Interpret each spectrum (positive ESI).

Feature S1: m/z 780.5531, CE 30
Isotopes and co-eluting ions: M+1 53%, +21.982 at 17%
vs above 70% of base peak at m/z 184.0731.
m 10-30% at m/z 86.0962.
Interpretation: Fragments are those of a phosphatidylcholine. Mass fits PC 36:5, C44H78NO8P, as [M+H]+. RT 1128 s.
Assigned peaks: 86.0962 C5H12N+; 184.0731 C5H15NO4P+

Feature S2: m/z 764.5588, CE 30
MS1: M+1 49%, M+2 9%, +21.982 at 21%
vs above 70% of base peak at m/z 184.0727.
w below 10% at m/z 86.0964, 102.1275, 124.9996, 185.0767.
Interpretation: Level 3: PC O-36:6 | C44H78NO7P | [M+H]+. Only the total of carbons and double bonds is known. RT 1128 s.
Assigned peaks: 86.0964 C5H12N+; 102.1275 C6H16N+; 124.9996 C2H6O4P+; 184.0727 C5H15NO4P+

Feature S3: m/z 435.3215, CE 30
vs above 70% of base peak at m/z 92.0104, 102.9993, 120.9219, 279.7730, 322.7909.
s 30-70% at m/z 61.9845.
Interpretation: No annotation. RT 1128 s.

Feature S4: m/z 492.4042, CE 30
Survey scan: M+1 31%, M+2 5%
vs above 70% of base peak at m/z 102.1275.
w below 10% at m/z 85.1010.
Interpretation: Tentative composition C30H54NO4+. RT 1130 s.
Assigned peaks: 85.1010 C6H13+

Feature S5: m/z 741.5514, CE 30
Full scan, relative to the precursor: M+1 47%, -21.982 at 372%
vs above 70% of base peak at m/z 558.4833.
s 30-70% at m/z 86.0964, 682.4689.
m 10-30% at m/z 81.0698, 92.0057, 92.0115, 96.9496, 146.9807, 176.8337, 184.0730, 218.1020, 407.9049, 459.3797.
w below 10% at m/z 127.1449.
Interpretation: Ion C39H79N2NaO7P+, likely [M+Na]+ of C39H79N2O7P; structure open. RT 1130 s.
Assigned peaks: 81.0698 C6H9+; 86.0964 C5H12N+; 558.4833 C34H65NNaO3+

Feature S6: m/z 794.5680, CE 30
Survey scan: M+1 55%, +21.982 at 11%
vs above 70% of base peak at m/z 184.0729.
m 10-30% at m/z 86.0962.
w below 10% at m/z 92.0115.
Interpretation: Composition C45H81NO8P+; not identified further. Class: Glycerophospholipids. RT 1130 s.
Assigned peaks: 86.0962 C5H12N+; 184.0729 C5H15NO4P+

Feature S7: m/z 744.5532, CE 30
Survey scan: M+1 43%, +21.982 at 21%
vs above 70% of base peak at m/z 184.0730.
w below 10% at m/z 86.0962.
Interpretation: Composition C41H79NO8P+; not identified further. Class: Glycerophospholipids. RT 1130 s.
Assigned peaks: 86.0962 C5H12N+; 184.0730 C5H15NO4P+

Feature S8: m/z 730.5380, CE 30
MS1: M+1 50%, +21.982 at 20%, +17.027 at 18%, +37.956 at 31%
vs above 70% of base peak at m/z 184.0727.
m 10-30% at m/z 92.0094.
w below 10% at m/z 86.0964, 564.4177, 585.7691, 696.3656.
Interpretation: PC 32:2, C40H76NO8P, [M+H]+; phosphatidylcholine by its class-specific fragments. RT 1131 s.
Assigned peaks: 86.0964 C5H12N+; 184.0727 C5H15NO4P+

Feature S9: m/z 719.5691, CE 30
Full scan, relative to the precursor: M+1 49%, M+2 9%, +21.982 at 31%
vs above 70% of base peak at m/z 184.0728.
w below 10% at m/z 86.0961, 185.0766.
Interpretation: Ion C39H80N2O7P+, likely [M+H]+ of C39H79N2O7P; structure open. RT 1131 s.
Assigned peaks: 86.0961 C5H12N+; 184.0728 C5H15NO4P+

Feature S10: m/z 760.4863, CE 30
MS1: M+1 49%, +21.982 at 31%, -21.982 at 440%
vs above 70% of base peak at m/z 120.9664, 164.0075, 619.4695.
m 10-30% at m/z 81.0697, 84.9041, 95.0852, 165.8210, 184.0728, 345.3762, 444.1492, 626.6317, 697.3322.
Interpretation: Composition C41H72NNaO8P+; not identified further. RT 1132 s.
Assigned peaks: 81.0697 C6H9+; 95.0852 C7H11+; 164.0075 C2H8NNaO4P+

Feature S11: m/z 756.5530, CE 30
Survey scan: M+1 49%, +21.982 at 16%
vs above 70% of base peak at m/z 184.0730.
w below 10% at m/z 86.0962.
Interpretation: Lipid: PC 34:3 (C42H78NO8P, [M+H]+). Sum composition; the individual chains are not resolved. RT 1132 s.
Assigned peaks: 86.0962 C5H12N+; 184.0730 C5H15NO4P+

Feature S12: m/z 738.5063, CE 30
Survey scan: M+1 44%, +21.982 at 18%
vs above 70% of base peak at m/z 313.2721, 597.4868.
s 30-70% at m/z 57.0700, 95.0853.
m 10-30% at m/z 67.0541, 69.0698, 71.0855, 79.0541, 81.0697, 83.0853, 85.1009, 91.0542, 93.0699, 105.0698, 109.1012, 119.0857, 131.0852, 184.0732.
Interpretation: Composition C41H73NO8P+; not identified further. Class: Glycerophospholipids. RT 1134 s.
Assigned peaks: 57.0700 C4H9+; 67.0541 C5H7+; 69.0698 C5H9+; 71.0855 C5H11+; 79.0541 C6H7+; 81.0697 C6H9+; 83.0853 C6H11+; 85.1009 C6H13+; 91.0542 C7H7+; 93.0699 C7H9+; 95.0853 C7H11+; 105.0698 C8H9+; 109.1012 C8H13+; 119.0857 C9H11+; 131.0852 C10H11+; 184.0732 C5H15NO4P+; 313.2721 C19H37O3+; 597.4868 C39H65O4+

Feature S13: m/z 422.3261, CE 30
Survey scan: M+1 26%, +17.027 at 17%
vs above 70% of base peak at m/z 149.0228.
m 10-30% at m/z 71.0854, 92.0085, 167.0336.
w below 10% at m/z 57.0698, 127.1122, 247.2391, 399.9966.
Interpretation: Ion C25H44NO4+, likely [M+NH4]+ of C25H40O4; structure open. RT 1134 s.
Assigned peaks: 57.0698 C4H9+; 71.0854 C5H11+; 127.1122 C8H15O+; 149.0228 C8H5O3+; 167.0336 C8H7O4+

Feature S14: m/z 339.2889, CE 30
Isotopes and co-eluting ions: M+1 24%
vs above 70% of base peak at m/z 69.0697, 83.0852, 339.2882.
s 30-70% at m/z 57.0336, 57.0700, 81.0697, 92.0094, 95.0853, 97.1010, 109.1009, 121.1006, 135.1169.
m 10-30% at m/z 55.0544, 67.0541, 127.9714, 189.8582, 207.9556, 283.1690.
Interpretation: Composition C21H39O3+; not identified further. Class: Glycerolipids. RT 1135 s.
Assigned peaks: 55.0544 C4H7+; 57.0336 C3H5O+; 57.0700 C4H9+; 67.0541 C5H7+; 69.0697 C5H9+; 81.0697 C6H9+; 83.0852 C6H11+; 95.0853 C7H11+; 97.1010 C7H13+; 109.1009 C8H13+; 121.1006 C9H13+; 135.1169 C10H15+; 339.2882 precursor

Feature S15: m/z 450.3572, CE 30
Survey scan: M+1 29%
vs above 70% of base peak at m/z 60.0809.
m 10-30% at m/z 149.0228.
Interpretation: Composition C27H48NO4+; not identified further. RT 1136 s.
Assigned peaks: 60.0809 C3H10N+; 149.0228 C8H5O3+

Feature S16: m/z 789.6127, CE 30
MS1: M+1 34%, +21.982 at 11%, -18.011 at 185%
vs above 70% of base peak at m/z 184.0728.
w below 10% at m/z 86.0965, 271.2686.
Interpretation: No annotation. RT 1136 s.

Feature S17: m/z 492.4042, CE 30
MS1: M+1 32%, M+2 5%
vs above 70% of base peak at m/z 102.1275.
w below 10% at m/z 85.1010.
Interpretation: Tentative composition C30H54NO4+. RT 1137 s.
Assigned peaks: 85.1010 C6H13+

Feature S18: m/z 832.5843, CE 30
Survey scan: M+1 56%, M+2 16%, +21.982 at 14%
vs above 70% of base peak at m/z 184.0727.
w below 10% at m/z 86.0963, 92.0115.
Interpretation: Lipid: PC 40:7 (C48H82NO8P, [M+H]+). RT 1137 s.
Assigned peaks: 86.0963 C5H12N+; 184.0727 C5H15NO4P+

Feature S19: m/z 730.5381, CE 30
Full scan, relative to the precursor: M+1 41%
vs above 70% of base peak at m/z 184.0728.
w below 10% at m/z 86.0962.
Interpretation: Fragments are those of a phosphatidylcholine. Mass fits PC 32:2, C40H76NO8P, as [M+H]+. RT 1138 s.
Assigned peaks: 86.0962 C5H12N+; 184.0728 C5H15NO4P+

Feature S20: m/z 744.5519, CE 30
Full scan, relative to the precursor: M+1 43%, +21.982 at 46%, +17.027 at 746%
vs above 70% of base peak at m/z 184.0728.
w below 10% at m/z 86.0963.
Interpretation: Composition C41H79NO8P+; not identified further. RT 1138 s.
Assigned peaks: 86.0963 C5H12N+; 184.0728 C5H15NO4P+

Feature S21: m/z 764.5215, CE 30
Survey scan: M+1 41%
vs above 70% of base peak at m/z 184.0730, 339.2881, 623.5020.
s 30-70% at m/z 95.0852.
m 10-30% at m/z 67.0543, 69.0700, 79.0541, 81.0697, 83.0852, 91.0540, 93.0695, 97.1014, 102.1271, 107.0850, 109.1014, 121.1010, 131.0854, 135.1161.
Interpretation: Composition C43H75NO8P+; not identified further. Class: Glycerophospholipids. RT 1139 s.
Assigned peaks: 67.0543 C5H7+; 69.0700 C5H9+; 79.0541 C6H7+; 81.0697 C6H9+; 83.0852 C6H11+; 91.0540 C7H7+; 93.0695 C7H9+; 95.0852 C7H11+; 97.1014 C7H13+; 102.1271 C6H16N+; 107.0850 C8H11+; 109.1014 C8H13+; 121.1010 C9H13+; 131.0854 C10H11+; 135.1161 C10H15+; 184.0730 C5H15NO4P+; 339.2881 C21H39O3+; 623.5020 C41H67O4+

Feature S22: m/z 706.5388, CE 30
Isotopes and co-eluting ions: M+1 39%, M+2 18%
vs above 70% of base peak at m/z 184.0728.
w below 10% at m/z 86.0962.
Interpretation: Level 3: PC 30:0 | C38H76NO8P | [M+H]+. RT 1140 s.
Assigned peaks: 86.0962 C5H12N+; 184.0728 C5H15NO4P+

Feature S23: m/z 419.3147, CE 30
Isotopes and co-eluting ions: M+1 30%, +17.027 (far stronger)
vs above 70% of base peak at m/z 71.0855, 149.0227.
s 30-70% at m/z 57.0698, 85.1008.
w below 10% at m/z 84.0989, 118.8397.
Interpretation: Composition C26H43O4+; not identified further. Class: Benzene and substituted derivatives. RT 1141 s.
Assigned peaks: 57.0698 C4H9+; 71.0855 C5H11+; 85.1008 C6H13+; 149.0227 C8H5O3+

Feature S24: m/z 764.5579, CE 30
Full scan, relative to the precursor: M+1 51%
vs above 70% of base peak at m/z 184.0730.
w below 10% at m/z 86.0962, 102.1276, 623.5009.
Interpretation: [M+H]+ of PC O-36:6, C44H78NO7P (rule-based lipid annotation). RT 1142 s.
Assigned peaks: 86.0962 C5H12N+; 102.1276 C6H16N+; 184.0730 C5H15NO4P+

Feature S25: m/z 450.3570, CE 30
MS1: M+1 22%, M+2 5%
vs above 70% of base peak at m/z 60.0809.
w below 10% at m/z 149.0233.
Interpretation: Composition C27H48NO4+; not identified further. RT 1143 s.
Assigned peaks: 60.0809 C3H10N+; 149.0233 C8H5O3+

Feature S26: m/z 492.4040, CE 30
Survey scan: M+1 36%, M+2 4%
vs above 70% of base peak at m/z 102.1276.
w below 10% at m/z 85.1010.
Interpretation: Tentative composition C30H54NO4+. RT 1144 s.
Assigned peaks: 85.1010 C6H13+

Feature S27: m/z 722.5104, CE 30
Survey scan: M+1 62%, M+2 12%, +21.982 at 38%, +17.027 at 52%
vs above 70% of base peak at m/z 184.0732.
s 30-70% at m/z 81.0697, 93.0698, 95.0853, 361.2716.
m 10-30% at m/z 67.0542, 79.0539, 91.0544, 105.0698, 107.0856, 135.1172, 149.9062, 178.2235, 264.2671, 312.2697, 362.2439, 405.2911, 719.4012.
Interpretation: Tentative composition C41H73NO7P+. RT 1144 s.
Assigned peaks: 67.0542 C5H7+; 79.0539 C6H7+; 81.0697 C6H9+; 91.0544 C7H7+; 93.0698 C7H9+; 95.0853 C7H11+; 105.0698 C8H9+; 107.0856 C8H11+; 135.1172 C10H15+; 184.0732 C5H15NO4P+; 264.2671 C18H34N+; 361.2716 C23H37O3+; 362.2439 C18H37NO4P+

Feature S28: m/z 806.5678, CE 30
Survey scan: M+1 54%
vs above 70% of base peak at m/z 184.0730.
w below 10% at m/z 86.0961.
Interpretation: phosphatidylcholine; PC 38:6; C46H80NO8P; [M+H]+. RT 1145 s.
Assigned peaks: 86.0961 C5H12N+; 184.0730 C5H15NO4P+

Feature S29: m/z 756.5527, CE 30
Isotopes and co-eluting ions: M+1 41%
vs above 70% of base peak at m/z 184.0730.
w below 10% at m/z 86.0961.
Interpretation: PC 34:3, C42H78NO8P, [M+H]+; phosphatidylcholine by its class-specific fragments. RT 1146 s.
Assigned peaks: 86.0961 C5H12N+; 184.0730 C5H15NO4P+

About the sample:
Species: Mus musculus
Acquired on: Thermo Q Exactive Orbitrap
Preparation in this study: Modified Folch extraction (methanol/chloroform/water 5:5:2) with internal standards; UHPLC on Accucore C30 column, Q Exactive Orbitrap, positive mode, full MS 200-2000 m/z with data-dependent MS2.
Genotype: Bckdha knockout
Cobalamin: 500 nM
Strain: 3T3-L1
Time: 96 h
Material: differentiated adipocytes (cultured cells)
Dose: 100 uM
Treatment: iso-FA 16:0[D7] tracer
Project: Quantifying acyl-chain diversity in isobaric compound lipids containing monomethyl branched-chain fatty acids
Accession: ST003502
